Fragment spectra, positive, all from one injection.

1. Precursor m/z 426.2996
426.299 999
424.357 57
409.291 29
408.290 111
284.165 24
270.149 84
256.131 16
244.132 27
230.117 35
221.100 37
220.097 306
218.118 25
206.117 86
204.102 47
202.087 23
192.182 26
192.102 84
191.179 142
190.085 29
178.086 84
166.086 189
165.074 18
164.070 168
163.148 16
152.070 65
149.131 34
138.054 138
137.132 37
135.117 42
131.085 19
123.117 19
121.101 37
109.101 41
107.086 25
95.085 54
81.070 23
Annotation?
Ion formula C27H40NO3+; adduct and structure open. Confidence 0.99. Retention time: 9.0 min.
Annotated peaks: 81.070 C6H9+; 95.085 C7H11+; 107.086 C8H11+; 109.101 C8H13+; 121.101 C9H13+; 123.117 C9H15+; 131.085 C10H11+; 135.117 C10H15+; 137.132 C10H17+; 138.054 C7H8NO2+; 149.131 C11H17+; 152.070 C8H10NO2+; 163.148 C12H19+; 164.070 C9H10NO2+; 166.086 C9H12NO2+; 178.086 C10H12NO2+; 190.085 C11H12NO2+; 192.102 C11H14NO2+; 202.087 C12H12NO2+; 204.102 C12H14NO2+; 206.117 C12H16NO2+; 218.118 C13H16NO2+; 220.097 C12H14NO3+; 230.117 C14H16NO2+; 244.132 C15H18NO2+; 256.131 C16H18NO2+; 270.149 C17H20NO2+; 284.165 C18H22NO2+; 408.290 C27H38NO2+; 426.299 C27H40NO3+ precursor

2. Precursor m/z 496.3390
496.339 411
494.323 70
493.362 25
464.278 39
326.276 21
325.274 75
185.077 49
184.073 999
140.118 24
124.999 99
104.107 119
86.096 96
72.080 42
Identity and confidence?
Level 3: LPC 16:0 | C24H50NO7P | [M+H]+. Retention time: 9.5 min.
Annotated peaks: 72.080 C4H10N+; 86.096 C5H12N+; 104.107 C5H14NO+; 124.999 C2H6O4P+; 184.073 C5H15NO4P+; 325.274 C20H37O3+; 496.339 C24H51NO7P+ precursor

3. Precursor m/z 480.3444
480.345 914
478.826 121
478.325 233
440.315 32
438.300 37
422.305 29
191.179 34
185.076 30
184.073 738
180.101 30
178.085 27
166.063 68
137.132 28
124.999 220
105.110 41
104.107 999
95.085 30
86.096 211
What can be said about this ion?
C24H51NO6P+; most likely C24H50NO6P as [M+H]+. No structure assigned. Class: Glycerophospholipids. Confidence 0.94. Retention time: 9.1 min.
Annotated peaks: 86.096 C5H12N+; 104.107 C5H14NO+; 124.999 C2H6O4P+; 166.063 C5H13NO3P+; 184.073 C5H15NO4P+; 480.345 C24H51NO6P+ precursor

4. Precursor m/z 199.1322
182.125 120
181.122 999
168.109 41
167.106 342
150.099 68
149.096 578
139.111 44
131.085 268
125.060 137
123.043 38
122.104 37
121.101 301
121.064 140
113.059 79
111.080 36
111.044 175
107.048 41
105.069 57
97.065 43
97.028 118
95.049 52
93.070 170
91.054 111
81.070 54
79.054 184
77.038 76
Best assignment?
Ion formula C11H19O3+; adduct and structure open. Confidence 1.00. Retention time: 8.5 min.
Annotated peaks: 77.038 C6H5+; 79.054 C6H7+; 81.070 C6H9+; 91.054 C7H7+; 93.070 C7H9+; 95.049 C6H7O+; 97.028 C5H5O2+; 97.065 C6H9O+; 105.069 C8H9+; 107.048 C7H7O+; 111.044 C6H7O2+; 113.059 C6H9O2+; 121.064 C8H9O+; 121.101 C9H13+; 125.060 C7H9O2+; 131.085 C10H11+; 139.111 C9H15O+; 149.096 C10H13O+; 167.106 C10H15O2+; 181.122 C11H17O2+

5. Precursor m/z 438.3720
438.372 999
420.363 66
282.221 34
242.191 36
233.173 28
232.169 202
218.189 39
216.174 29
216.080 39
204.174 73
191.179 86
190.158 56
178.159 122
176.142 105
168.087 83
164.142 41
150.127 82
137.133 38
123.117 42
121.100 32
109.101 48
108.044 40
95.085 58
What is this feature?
C30H48NO+; most likely C30H47NO as [M+H]+. No structure assigned. Class: Prenol lipids. Confidence 0.81. Retention time: 9.0 min.
Annotated peaks: 95.085 C7H11+; 108.044 C6H6NO+; 109.101 C8H13+; 121.100 C9H13+; 123.117 C9H15+; 137.133 C10H17+; 150.127 C10H16N+; 164.142 C11H18N+; 176.142 C12H18N+; 178.159 C12H20N+; 190.158 C13H20N+; 204.174 C14H22N+; 216.174 C15H22N+; 218.189 C15H24N+; 232.169 C15H22NO+; 242.191 C17H24N+; 282.221 C20H28N+; 420.363 C30H46N+; 438.372 C30H48NO+ precursor

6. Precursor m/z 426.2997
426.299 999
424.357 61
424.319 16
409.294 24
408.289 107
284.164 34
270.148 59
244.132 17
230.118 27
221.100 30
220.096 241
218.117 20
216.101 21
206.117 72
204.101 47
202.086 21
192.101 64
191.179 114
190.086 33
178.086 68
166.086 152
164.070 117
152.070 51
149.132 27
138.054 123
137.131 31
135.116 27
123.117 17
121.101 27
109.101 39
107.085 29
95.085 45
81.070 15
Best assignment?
Ion formula C27H40NO3+; adduct and structure open. Confidence 0.99. Retention time: 9.0 min.
Annotated peaks: 81.070 C6H9+; 95.085 C7H11+; 107.085 C8H11+; 109.101 C8H13+; 121.101 C9H13+; 123.117 C9H15+; 135.116 C10H15+; 137.131 C10H17+; 138.054 C7H8NO2+; 149.132 C11H17+; 152.070 C8H10NO2+; 164.070 C9H10NO2+; 166.086 C9H12NO2+; 178.086 C10H12NO2+; 190.086 C11H12NO2+; 192.101 C11H14NO2+; 202.086 C12H12NO2+; 204.101 C12H14NO2+; 206.117 C12H16NO2+; 216.101 C13H14NO2+; 218.117 C13H16NO2+; 220.096 C12H14NO3+; 230.118 C14H16NO2+; 244.132 C15H18NO2+; 270.148 C17H20NO2+; 284.164 C18H22NO2+; 408.289 C27H38NO2+; 426.299 C27H40NO3+ precursor

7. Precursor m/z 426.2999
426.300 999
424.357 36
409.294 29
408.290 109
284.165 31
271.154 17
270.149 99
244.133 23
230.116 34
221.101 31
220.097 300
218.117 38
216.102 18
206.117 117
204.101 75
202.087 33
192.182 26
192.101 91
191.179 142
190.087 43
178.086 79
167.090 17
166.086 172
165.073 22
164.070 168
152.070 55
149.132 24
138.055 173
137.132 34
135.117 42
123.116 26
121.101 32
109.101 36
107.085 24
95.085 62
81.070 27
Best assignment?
Ion formula C27H40NO3+; adduct and structure open. Confidence 0.99. Retention time: 9.1 min.
Annotated peaks: 81.070 C6H9+; 95.085 C7H11+; 107.085 C8H11+; 109.101 C8H13+; 121.101 C9H13+; 123.116 C9H15+; 135.117 C10H15+; 137.132 C10H17+; 138.055 C7H8NO2+; 149.132 C11H17+; 152.070 C8H10NO2+; 164.070 C9H10NO2+; 166.086 C9H12NO2+; 178.086 C10H12NO2+; 190.087 C11H12NO2+; 192.101 C11H14NO2+; 202.087 C12H12NO2+; 204.101 C12H14NO2+; 206.117 C12H16NO2+; 216.102 C13H14NO2+; 218.117 C13H16NO2+; 220.097 C12H14NO3+; 230.116 C14H16NO2+; 244.133 C15H18NO2+; 270.149 C17H20NO2+; 284.165 C18H22NO2+; 408.290 C27H38NO2+; 426.300 C27H40NO3+ precursor

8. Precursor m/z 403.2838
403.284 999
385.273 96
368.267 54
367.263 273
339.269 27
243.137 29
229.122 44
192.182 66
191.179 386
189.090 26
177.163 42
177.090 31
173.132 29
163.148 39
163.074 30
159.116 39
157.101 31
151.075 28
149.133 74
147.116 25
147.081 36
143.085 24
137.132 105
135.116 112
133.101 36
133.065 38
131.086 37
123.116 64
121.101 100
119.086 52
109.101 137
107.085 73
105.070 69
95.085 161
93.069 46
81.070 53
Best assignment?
C25H39O4+; most likely C25H38O4 as [M+H]+. No structure assigned. Confidence 0.85. Retention time: 9.3 min.
Annotated peaks: 81.070 C6H9+; 93.069 C7H9+; 95.085 C7H11+; 105.070 C8H9+; 107.085 C8H11+; 109.101 C8H13+; 119.086 C9H11+; 121.101 C9H13+; 123.116 C9H15+; 131.086 C10H11+; 133.065 C9H9O+; 133.101 C10H13+; 135.116 C10H15+; 137.132 C10H17+; 143.085 C11H11+; 147.081 C10H11O+; 147.116 C11H15+; 149.133 C11H17+; 151.075 C9H11O2+; 157.101 C12H13+; 159.116 C12H15+; 163.074 C10H11O2+; 163.148 C12H19+; 173.132 C13H17+; 177.090 C11H13O2+; 177.163 C13H21+; 189.090 C12H13O2+; 229.122 C15H17O2+; 243.137 C16H19O2+; 339.269 C24H35O+; 367.263 C25H35O2+; 385.273 C25H37O3+; 403.284 C25H39O4+ precursor

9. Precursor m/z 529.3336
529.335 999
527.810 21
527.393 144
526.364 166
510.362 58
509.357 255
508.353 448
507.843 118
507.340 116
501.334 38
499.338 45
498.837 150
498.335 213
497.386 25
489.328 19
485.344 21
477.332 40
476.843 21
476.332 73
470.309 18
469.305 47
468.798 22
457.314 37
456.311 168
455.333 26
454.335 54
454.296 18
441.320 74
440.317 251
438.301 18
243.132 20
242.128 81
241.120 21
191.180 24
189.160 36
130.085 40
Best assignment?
Unknown. Retention time: 8.4 min.

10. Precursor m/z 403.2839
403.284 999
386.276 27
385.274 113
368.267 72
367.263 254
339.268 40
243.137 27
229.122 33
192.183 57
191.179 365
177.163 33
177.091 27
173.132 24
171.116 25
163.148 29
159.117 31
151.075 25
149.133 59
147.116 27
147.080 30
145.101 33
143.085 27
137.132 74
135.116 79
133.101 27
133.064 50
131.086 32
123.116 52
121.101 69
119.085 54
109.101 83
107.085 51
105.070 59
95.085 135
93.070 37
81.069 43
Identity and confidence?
C25H39O4+; most likely C25H38O4 as [M+H]+. No structure assigned. Confidence 0.85. Retention time: 9.3 min.
Annotated peaks: 81.069 C6H9+; 93.070 C7H9+; 95.085 C7H11+; 105.070 C8H9+; 107.085 C8H11+; 109.101 C8H13+; 119.085 C9H11+; 121.101 C9H13+; 123.116 C9H15+; 131.086 C10H11+; 133.064 C9H9O+; 133.101 C10H13+; 135.116 C10H15+; 137.132 C10H17+; 143.085 C11H11+; 145.101 C11H13+; 147.080 C10H11O+; 147.116 C11H15+; 149.133 C11H17+; 151.075 C9H11O2+; 159.117 C12H15+; 163.148 C12H19+; 171.116 C13H15+; 173.132 C13H17+; 177.091 C11H13O2+; 177.163 C13H21+; 229.122 C15H17O2+; 243.137 C16H19O2+; 339.268 C24H35O+; 367.263 C25H35O2+; 385.274 C25H37O3+; 403.284 C25H39O4+ precursor

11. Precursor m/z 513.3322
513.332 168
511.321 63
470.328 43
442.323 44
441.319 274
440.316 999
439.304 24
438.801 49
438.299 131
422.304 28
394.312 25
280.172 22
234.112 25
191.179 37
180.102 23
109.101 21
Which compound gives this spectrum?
Ion formula C30H45N2O5+; adduct and structure open. This ion alone may not settle the call. Confidence 0.92. Retention time: 9.2 min.
Annotated peaks: 438.299 C28H40NO3+; 440.316 C28H42NO3+; 470.328 C29H44NO4+; 513.332 C30H45N2O5+ precursor

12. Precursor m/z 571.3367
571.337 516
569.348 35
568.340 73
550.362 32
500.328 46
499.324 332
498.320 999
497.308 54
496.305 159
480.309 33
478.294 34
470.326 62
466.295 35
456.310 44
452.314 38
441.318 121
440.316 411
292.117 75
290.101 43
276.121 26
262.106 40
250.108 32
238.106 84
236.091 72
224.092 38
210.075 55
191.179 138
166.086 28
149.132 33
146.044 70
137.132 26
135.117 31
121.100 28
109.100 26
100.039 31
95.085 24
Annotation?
Not annotated. Retention time: 8.7 min.

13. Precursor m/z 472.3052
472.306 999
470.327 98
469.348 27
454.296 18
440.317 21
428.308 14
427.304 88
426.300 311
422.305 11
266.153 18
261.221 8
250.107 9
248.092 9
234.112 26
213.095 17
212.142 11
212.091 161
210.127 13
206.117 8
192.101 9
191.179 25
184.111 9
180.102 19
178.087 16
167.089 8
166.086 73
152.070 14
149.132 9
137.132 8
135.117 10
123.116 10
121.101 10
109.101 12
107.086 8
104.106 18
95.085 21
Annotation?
C28H42NO5+; most likely C28H41NO5 as [M+H]+. No structure assigned. Confidence 0.94. Retention time: 9.2 min.
Annotated peaks: 95.085 C7H11+; 104.106 C5H14NO+; 152.070 C8H10NO2+; 166.086 C9H12NO2+; 178.087 C10H12NO2+; 180.102 C10H14NO2+; 210.127 C15H16N+; 212.091 C10H14NO4+; 234.112 C13H16NO3+; 266.153 C18H20NO+; 426.300 C27H40NO3+; 454.296 C28H40NO4+; 472.306 C28H42NO5+ precursor

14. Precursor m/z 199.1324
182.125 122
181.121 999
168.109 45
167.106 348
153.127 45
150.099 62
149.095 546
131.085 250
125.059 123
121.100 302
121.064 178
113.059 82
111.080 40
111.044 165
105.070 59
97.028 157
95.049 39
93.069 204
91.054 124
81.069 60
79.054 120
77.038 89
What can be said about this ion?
Ion formula C11H19O3+; adduct and structure open. Confidence 1.00. Retention time: 8.5 min.
Annotated peaks: 77.038 C6H5+; 79.054 C6H7+; 81.069 C6H9+; 91.054 C7H7+; 93.069 C7H9+; 97.028 C5H5O2+; 105.070 C8H9+; 111.044 C6H7O2+; 111.080 C7H11O+; 113.059 C6H9O2+; 121.064 C8H9O+; 121.100 C9H13+; 125.059 C7H9O2+; 131.085 C10H11+; 149.095 C10H13O+; 153.127 C10H17O+; 167.106 C10H15O2+; 181.121 C11H17O2+

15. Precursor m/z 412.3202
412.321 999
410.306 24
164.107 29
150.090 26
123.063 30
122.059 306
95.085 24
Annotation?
Ion formula C27H42NO2+; adduct and structure open. Confidence 0.96. Retention time: 8.2 min.
Annotated peaks: 95.085 C7H11+; 122.059 C7H8NO+; 150.090 C9H12NO+; 164.107 C10H14NO+; 412.321 C27H42NO2+ precursor

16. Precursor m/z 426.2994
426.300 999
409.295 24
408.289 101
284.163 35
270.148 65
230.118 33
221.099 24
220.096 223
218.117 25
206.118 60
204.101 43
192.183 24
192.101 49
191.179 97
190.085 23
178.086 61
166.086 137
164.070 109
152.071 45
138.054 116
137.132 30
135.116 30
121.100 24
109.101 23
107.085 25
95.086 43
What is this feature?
Ion formula C27H40NO3+; adduct and structure open. Confidence 0.99. Retention time: 8.2 min.
Annotated peaks: 95.086 C7H11+; 107.085 C8H11+; 109.101 C8H13+; 121.100 C9H13+; 135.116 C10H15+; 137.132 C10H17+; 138.054 C7H8NO2+; 152.071 C8H10NO2+; 164.070 C9H10NO2+; 166.086 C9H12NO2+; 178.086 C10H12NO2+; 190.085 C11H12NO2+; 192.101 C11H14NO2+; 204.101 C12H14NO2+; 206.118 C12H16NO2+; 218.117 C13H16NO2+; 220.096 C12H14NO3+; 230.118 C14H16NO2+; 270.148 C17H20NO2+; 284.163 C18H22NO2+; 408.289 C27H38NO2+; 426.300 C27H40NO3+ precursor

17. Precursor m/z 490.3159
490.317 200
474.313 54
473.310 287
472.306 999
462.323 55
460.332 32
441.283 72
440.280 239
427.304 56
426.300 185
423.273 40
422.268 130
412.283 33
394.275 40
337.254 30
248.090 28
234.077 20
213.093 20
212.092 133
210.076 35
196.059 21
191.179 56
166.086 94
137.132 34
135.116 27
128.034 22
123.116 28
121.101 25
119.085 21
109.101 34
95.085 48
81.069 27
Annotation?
Best ion formula, uncertain: C28H44NO6+. Confidence 0.78. Retention time: 9.2 min.
Annotated peaks: 95.085 C7H11+; 166.086 C9H12NO2+; 212.092 C10H14NO4+; 394.275 C26H36NO2+; 422.268 C27H36NO3+; 426.300 C27H40NO3+; 440.280 C27H38NO4+; 462.323 C27H44NO5+; 472.306 C28H42NO5+; 490.317 C28H44NO6+ precursor

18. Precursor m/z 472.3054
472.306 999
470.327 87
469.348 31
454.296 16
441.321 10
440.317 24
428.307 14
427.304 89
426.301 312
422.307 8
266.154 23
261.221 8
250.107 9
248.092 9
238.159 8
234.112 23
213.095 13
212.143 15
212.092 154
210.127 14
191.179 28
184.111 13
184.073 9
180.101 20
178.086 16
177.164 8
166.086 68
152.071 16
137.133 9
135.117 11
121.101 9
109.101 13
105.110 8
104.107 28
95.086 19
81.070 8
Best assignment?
C28H42NO5+; most likely C28H41NO5 as [M+H]+. No structure assigned. Confidence 0.94. Retention time: 9.2 min.
Annotated peaks: 95.086 C7H11+; 104.107 C5H14NO+; 109.101 C8H13+; 152.071 C8H10NO2+; 166.086 C9H12NO2+; 178.086 C10H12NO2+; 180.101 C10H14NO2+; 184.111 C13H14N+; 210.127 C15H16N+; 212.092 C10H14NO4+; 212.143 C15H18N+; 234.112 C13H16NO3+; 266.154 C18H20NO+; 426.301 C27H40NO3+; 454.296 C28H40NO4+; 472.306 C28H42NO5+ precursor

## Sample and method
Organism: Hyrtios (sponge)
Study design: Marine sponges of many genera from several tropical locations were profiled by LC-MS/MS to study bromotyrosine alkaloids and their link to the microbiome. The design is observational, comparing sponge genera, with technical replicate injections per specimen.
Setting: Solomon Islands
Method: C18 reversed phase, positive ESI, Bruker ImpactII Qq-TOF
Extract: dichloromethane-methanol (1:1)
Material: frozen sponge tissue
Study: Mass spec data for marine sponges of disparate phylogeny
Keywords: Marine sponge, Natural products
